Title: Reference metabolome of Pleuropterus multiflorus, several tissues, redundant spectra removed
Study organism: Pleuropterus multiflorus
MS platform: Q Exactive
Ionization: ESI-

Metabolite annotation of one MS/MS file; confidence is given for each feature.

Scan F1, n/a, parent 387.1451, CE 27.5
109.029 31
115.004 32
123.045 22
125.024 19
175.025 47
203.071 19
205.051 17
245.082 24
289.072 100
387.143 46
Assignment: C21H23O7-; most likely C21H24O7 as [M-H]-. No structure assigned.
Annotated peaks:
109.029 C6H5O2-
115.004 C4H3O4-
123.045 C7H7O2-
125.024 C6H5O3-
175.025 C6H7O6-
203.071 C12H11O3-
205.051 C11H9O4-
245.082 C14H13O4-
289.072 C15H13O6- (C6H10O lost)
387.143 precursor

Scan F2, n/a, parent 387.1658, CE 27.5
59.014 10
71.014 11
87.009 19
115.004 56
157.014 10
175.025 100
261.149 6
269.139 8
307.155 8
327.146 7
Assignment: C18H27O9-; most likely C18H28O9 as [M-H]-. No structure assigned.
Annotated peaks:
59.014 C2H3O2-
71.014 C3H3O2-
87.009 C3H3O3-
115.004 C4H3O4-
157.014 C6H5O5-
175.025 C6H7O6-
269.139 C14H21O5-
307.155 C17H23O5- (CH4O4 lost)
327.146 C16H23O7- (C2H4O2 lost)

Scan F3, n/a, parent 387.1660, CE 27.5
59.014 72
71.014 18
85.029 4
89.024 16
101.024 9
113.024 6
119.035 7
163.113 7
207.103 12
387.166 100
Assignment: C18H27O9-; most likely C18H28O9 as [M-H]-. No structure assigned. Likely class: Fatty Acyls.
Chance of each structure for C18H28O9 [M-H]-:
12:4+3O fatty acyl hexoside, O=C(O)CC1CCC(=O)C1CC=CCCOC1OC(CO)C(O)C(O)C1O, p=0.30
CC=CC(CC1C(=O)CCC1CC(=O)O)OC1OC(CO)C(O)C(O)C1O, p=0.07
beta-Glucopyranosyl-11-hydroxyjasmonic acid, CC(C=CCC1C(=O)CCC1CC(=O)O)OC1OC(CO)C(O)C(O)C1O, p=0.05
O=C(O)CC1CCC(=O)C1CC=CCCOC1C(CO)OC(O)C(O)C1O, p=0.04
CCC=CCC1C(=O)CC(OC2OC(CO)C(O)C(O)C2O)C1CC(=O)O, p=0.04
other, p=0.50
Annotated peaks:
59.014 C2H3O2-
71.014 C3H3O2-
85.029 C4H5O2-
89.024 C3H5O3-
101.024 C4H5O3-
113.024 C5H5O3-
119.035 C4H7O4-
163.113 C11H15O-
207.103 C12H15O3-
387.166 precursor

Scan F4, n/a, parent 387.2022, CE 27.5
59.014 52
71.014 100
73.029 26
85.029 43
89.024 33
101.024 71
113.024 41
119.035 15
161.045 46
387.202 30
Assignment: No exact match. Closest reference: a known compound, CC(O)C=CC1C(C)C(OC2OC(CO)C(O)C(O)C2O)C(O)CC1(C)C ([M-H]- 389.2181), shifted by -2.0157 (-H2). So [M-H]- of C19H32O8.
Annotated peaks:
59.014 C2H3O2-
71.014 C3H3O2-
73.029 C3H5O2-
85.029 C4H5O2-
89.024 C3H5O3-
101.024 C4H5O3-
113.024 C5H5O3-
119.035 C4H7O4-
161.045 C6H9O5-
387.202 precursor

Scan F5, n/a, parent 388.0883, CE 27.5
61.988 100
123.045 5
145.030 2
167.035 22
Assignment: Level 4: C15H18NO11-.
Annotated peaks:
123.045 C7H7O2-
167.035 C8H7O4-

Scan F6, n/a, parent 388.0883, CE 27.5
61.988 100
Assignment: Unassigned.

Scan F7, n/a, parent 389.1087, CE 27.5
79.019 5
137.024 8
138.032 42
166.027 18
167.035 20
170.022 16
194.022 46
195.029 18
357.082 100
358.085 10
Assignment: Ion formula probably C16H21O11-.
Annotated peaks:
79.019 C5H3O-
137.024 C7H5O3-
138.032 C7H6O3-•
166.027 C8H6O4-•
167.035 C8H7O4-
170.022 C7H6O5-•
194.022 C9H6O5-•
195.029 C9H7O5-
357.082 C15H17O10- (CH4O lost)

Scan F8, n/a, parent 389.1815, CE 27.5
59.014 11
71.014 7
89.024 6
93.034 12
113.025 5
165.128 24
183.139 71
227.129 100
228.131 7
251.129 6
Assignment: C18H29O9-; most likely C18H30O9 as [M-H]-. No structure assigned.
Annotated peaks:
59.014 C2H3O2-
71.014 C3H3O2-
89.024 C3H5O3-
93.034 C6H5O-
113.025 C5H5O3-
165.128 C11H17O-
183.139 C11H19O2-
227.129 C12H19O4-
251.129 C14H19O4-

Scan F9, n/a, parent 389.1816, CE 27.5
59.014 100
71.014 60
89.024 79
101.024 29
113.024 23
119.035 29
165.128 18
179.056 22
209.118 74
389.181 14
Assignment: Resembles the [M-H]- spectrum of a known compound (CC(C)=CCc1cc(OC2OC(CO)C(O)C(O)C2O)cc(CC=C(C)C)c1C(O)C(=O)O, m/z 465.2130); the precursor differs by -C6H4. That gives C18H30O9 ([M-H]-). The link is tentative.
Annotated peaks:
59.014 C2H3O2-
71.014 C3H3O2-
89.024 C3H5O3-
101.024 C4H5O3-
113.024 C5H5O3-
119.035 C4H7O4-
165.128 C11H17O-
179.056 C6H11O6-
209.118 C12H17O3-
389.181 precursor

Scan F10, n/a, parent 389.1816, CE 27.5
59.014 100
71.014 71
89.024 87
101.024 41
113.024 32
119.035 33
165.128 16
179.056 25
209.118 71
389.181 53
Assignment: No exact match. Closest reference: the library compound, CC(C)=CCc1cc(OC2OC(CO)C(O)C(O)C2O)cc(CC=C(C)C)c1C(O)C(=O)O ([M-H]- 465.2130), shifted by -76.0313 (-C6H4). Formula C18H30O9, [M-H]-. The link is tentative.
Annotated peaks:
59.014 C2H3O2-
71.014 C3H3O2-
89.024 C3H5O3-
101.024 C4H5O3-
113.024 C5H5O3-
119.035 C4H7O4-
165.128 C11H17O-
179.056 C6H11O6-
209.118 C12H17O3-
389.181 precursor

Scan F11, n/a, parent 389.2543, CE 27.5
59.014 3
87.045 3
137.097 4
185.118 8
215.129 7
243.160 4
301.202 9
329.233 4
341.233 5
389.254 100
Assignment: Composition C20H37O7-; not identified further.
Annotated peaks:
59.014 C2H3O2-
87.045 C4H7O2-
137.097 C9H13O-
185.118 C10H17O3-
215.129 C11H19O4-
243.160 C13H23O4-
301.202 C16H29O5- (C4H8O2 lost)
329.233 C18H33O5- (C2H4O2 lost)
341.233 C19H33O5- (CH4O2 lost)
389.254 precursor

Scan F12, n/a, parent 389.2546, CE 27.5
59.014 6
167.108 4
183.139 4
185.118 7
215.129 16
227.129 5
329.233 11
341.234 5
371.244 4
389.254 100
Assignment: Composition C20H37O7-; not identified further.
Annotated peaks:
59.014 C2H3O2-
167.108 C10H15O2-
183.139 C11H19O2-
185.118 C10H17O3-
215.129 C11H19O4-
227.129 C12H19O4-
329.233 C18H33O5- (C2H4O2 lost)
341.234 C19H33O5- (CH4O2 lost)
371.244 C20H35O6- (H2O lost)
389.254 precursor

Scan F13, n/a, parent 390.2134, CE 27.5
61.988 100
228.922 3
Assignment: Composition C18H32NO8-; not identified further.

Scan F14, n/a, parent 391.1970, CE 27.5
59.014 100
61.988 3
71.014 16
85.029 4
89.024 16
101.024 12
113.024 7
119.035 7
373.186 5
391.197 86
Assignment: Composition C18H31O9-; not identified further. Likely class: Fatty Acyls.
Annotated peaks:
59.014 C2H3O2-
71.014 C3H3O2-
85.029 C4H5O2-
89.024 C3H5O3-
101.024 C4H5O3-
113.024 C5H5O3-
119.035 C4H7O4-
391.197 precursor

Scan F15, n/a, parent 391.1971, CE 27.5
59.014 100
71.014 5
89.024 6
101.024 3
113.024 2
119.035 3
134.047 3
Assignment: Composition C18H31O9-; not identified further. Likely class: Fatty Acyls.
Annotated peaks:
59.014 C2H3O2-
71.014 C3H3O2-
89.024 C3H5O3-

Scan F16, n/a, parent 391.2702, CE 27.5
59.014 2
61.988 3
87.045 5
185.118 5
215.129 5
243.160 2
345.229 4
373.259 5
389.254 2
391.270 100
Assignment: Composition C20H39O7-; not identified further.
Annotated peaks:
59.014 C2H3O2-
87.045 C4H7O2-
185.118 C10H17O3-
215.129 C11H19O4-
243.160 C13H23O4-
345.229 C18H33O6- (C2H6O lost)
373.259 C20H37O6- (H2O lost)
391.270 precursor

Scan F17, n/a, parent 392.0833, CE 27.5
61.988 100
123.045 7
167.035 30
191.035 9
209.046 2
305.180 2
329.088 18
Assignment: The ion is best explained as C14H18NO12-.
Annotated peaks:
123.045 C7H7O2-
167.035 C8H7O4-
191.035 C10H7O4-

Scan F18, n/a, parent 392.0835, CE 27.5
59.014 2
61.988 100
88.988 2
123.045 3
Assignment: The ion is best explained as C14H18NO12-.

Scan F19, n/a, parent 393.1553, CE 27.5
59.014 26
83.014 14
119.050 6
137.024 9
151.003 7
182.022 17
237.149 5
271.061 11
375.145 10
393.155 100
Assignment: Composition C20H25O8-; not identified further.
Annotated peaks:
59.014 C2H3O2-
83.014 C4H3O2-
119.050 C8H7O-
137.024 C7H5O3-
182.022 C8H6O5-•
237.149 C14H21O3-
375.145 C20H23O7- (H2O lost)
393.155 precursor

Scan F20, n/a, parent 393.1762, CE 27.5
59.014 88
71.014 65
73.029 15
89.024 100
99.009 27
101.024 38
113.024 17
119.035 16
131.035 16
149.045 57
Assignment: Composition C17H29O10-; not identified further. Likely class: Fatty Acyls.
Annotated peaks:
59.014 C2H3O2-
71.014 C3H3O2-
73.029 C3H5O2-
89.024 C3H5O3-
99.009 C4H3O3-
101.024 C4H5O3-
113.024 C5H5O3-
119.035 C4H7O4-
131.035 C5H7O4-
149.045 C5H9O5-

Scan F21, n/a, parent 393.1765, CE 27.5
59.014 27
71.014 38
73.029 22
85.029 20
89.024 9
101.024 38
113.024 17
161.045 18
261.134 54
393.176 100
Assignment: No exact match. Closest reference: 1-Octen-3-yl primeveroside, C=CC(CCCCC)OC1OC(COC2OCC(O)C(O)C2O)C(O)C(O)C1O ([M-H]- 421.2079), shifted by -28.0313 (-C2H4). Formula C17H30O10, [M-H]-.
Annotated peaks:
59.014 C2H3O2-
71.014 C3H3O2-
73.029 C3H5O2-
85.029 C4H5O2-
89.024 C3H5O3-
101.024 C4H5O3-
113.024 C5H5O3-
161.045 C6H9O5-
261.134 C12H21O6-
393.176 precursor

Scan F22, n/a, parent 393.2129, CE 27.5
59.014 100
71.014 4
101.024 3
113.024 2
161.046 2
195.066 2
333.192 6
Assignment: Composition C18H33O9-; not identified further. Likely class: Fatty Acyls.
Chance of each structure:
CC(CCCCCCCC(O)CC(=O)O)OC1OC(CO)C(O)C(O)C1O as [M-H]- (in silico), p=0.09
p-Menthane-7,8-diol 8-glucoside, CC(C)(OC1OC(CO)C(O)C(O)C1O)C1CCC(CO)CC1 as [M+CH3COO]-, p=0.04
other, p=0.87
Annotated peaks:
59.014 C2H3O2-
333.192 C16H29O7- (C2H4O2 lost)

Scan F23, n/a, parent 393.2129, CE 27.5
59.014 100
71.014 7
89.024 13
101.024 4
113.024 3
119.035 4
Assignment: Composition C18H33O9-; not identified further.
Chance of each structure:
CC(CCCCCCCC(O)CC(=O)O)OC1OC(CO)C(O)C(O)C1O as [M-H]- (in silico), p=0.09
p-Menthane-7,8-diol 8-glucoside, CC(C)(OC1OC(CO)C(O)C(O)C1O)C1CCC(CO)CC1 as [M+CH3COO]-, p=0.04
other, p=0.87
Annotated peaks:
59.014 C2H3O2-
71.014 C3H3O2-
89.024 C3H5O3-
119.035 C4H7O4-

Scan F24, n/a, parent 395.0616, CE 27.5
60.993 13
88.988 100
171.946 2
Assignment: Formula C17H16O11 ([M-H]-), rings plus double bonds: 10. No structure assigned.
Annotated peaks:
60.993 CHO3-
88.988 C2HO4-

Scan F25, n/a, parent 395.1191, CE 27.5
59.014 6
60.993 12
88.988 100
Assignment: Level 4: C15H23O12-.
Annotated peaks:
59.014 C2H3O2-
60.993 CHO3-
88.988 C2HO4-

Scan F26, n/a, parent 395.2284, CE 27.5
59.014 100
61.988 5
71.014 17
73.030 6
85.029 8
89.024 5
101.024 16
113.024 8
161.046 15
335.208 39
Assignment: Composition C18H35O9-; not identified further. Likely class: Fatty Acyls.
Annotated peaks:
59.014 C2H3O2-
71.014 C3H3O2-
73.030 C3H5O2-
85.029 C4H5O2-
89.024 C3H5O3-
101.024 C4H5O3-
113.024 C5H5O3-
161.046 C6H9O5-
335.208 C16H31O7- (C2H4O2 lost)

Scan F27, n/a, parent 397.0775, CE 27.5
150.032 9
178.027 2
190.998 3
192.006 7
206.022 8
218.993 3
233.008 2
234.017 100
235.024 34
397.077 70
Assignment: C17H17O11-; most likely C17H18O11 as [M-H]-. No structure assigned.
Annotated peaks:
234.017 C11H6O6-•
397.077 precursor

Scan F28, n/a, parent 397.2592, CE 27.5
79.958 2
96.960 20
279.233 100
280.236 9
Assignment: Composition C22H37O6-; not identified further.
Annotated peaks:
279.233 C18H31O2-

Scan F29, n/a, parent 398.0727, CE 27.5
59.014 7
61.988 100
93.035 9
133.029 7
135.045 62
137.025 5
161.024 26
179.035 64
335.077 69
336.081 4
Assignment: Composition C16H16NO11-; not identified further. Likely class: Organooxygen compounds.
Annotated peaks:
59.014 C2H3O2-
93.035 C6H5O-
133.029 C8H5O2-
135.045 C8H7O2-
137.025 C7H5O3-
161.024 C9H5O3-
179.035 C9H7O4-

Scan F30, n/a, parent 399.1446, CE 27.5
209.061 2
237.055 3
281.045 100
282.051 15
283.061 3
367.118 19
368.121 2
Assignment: C22H23O7-; most likely C22H24O7 as [M-H]-. No structure assigned. Likely class: Anthracenes.
Annotated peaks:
281.045 C16H9O5-
367.118 C21H19O6- (CH4O lost)

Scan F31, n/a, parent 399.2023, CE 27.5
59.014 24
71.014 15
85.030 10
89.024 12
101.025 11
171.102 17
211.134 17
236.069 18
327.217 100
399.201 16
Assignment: Composition C20H31O8-; not identified further.
Annotated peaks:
59.014 C2H3O2-
71.014 C3H3O2-
85.030 C4H5O2-
89.024 C3H5O3-
101.025 C4H5O3-
171.102 C9H15O3-
211.134 C12H19O3-
236.069 C12H12O5-•
327.217 C18H31O5- (C2O3 lost)
399.201 precursor

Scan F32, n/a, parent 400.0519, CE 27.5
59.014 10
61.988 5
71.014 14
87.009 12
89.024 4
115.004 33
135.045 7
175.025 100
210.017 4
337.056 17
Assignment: Ion formula probably C15H14NO12-.
Annotated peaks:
59.014 C2H3O2-
71.014 C3H3O2-
87.009 C3H3O3-
115.004 C4H3O4-
135.045 C8H7O2-
175.025 C6H7O6-

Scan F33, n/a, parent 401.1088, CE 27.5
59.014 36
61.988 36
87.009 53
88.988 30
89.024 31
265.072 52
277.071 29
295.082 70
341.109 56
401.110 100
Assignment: Composition C17H21O11-; not identified further.
Annotated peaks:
59.014 C2H3O2-
87.009 C3H3O3-
88.988 C2HO4-
89.024 C3H5O3-
265.072 C13H13O6-
277.071 C14H13O6-
295.082 C14H15O7-
401.110 precursor

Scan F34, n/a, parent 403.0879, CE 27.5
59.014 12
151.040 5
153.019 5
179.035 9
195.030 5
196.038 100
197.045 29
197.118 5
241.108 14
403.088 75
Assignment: C16H19O12-; most likely C16H20O12 as [M-H]-. No structure assigned.
Annotated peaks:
59.014 C2H3O2-
151.040 C8H7O3-
153.019 C7H5O4-
179.035 C9H7O4-
195.030 C9H7O5-
196.038 C9H8O5-•
197.045 C9H9O5-
241.108 C12H17O5-
403.088 precursor

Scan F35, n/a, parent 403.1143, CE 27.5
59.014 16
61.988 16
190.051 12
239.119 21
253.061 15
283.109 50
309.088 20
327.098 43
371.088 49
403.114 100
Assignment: Composition C19H19N2O8-; not identified further.
Annotated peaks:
59.014 C2H3O2-
190.051 C10H8NO3-
239.119 C15H15N2O-
253.061 C14H9N2O3-
283.109 C16H15N2O3-
309.088 C17H13N2O4- (C2H6O4 lost)
327.098 C17H15N2O5- (C2H4O3 lost)
371.088 C18H15N2O7- (CH4O lost)
403.114 precursor

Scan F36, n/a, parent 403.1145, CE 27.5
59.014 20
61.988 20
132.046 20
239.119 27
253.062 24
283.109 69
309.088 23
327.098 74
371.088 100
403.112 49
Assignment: Composition C19H19N2O8-; not identified further.
Annotated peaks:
59.014 C2H3O2-
132.046 C8H6NO-
239.119 C15H15N2O-
253.062 C14H9N2O3-
283.109 C16H15N2O3-
309.088 C17H13N2O4- (C2H6O4 lost)
327.098 C17H15N2O5- (C2H4O3 lost)
371.088 C18H15N2O7- (CH4O lost)
403.112 precursor

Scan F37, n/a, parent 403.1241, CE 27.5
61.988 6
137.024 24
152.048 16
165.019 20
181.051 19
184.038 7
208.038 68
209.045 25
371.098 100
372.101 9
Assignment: Ion formula probably C17H23O11-.
Annotated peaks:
137.024 C7H5O3-
152.048 C8H8O3-•
165.019 C8H5O4-
181.051 C9H9O4-
208.038 C10H8O5-•
209.045 C10H9O5-
371.098 C16H19O10- (CH4O lost)

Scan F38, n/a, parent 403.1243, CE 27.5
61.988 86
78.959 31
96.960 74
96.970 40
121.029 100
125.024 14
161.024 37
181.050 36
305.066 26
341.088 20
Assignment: Composition C17H23O11-; not identified further.
Annotated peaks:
121.029 C7H5O2-
125.024 C6H5O3-
161.024 C9H5O3-
181.050 C9H9O4-
305.066 C15H13O7- (C2H10O4 lost)
341.088 C15H17O9- (C2H6O2 lost)
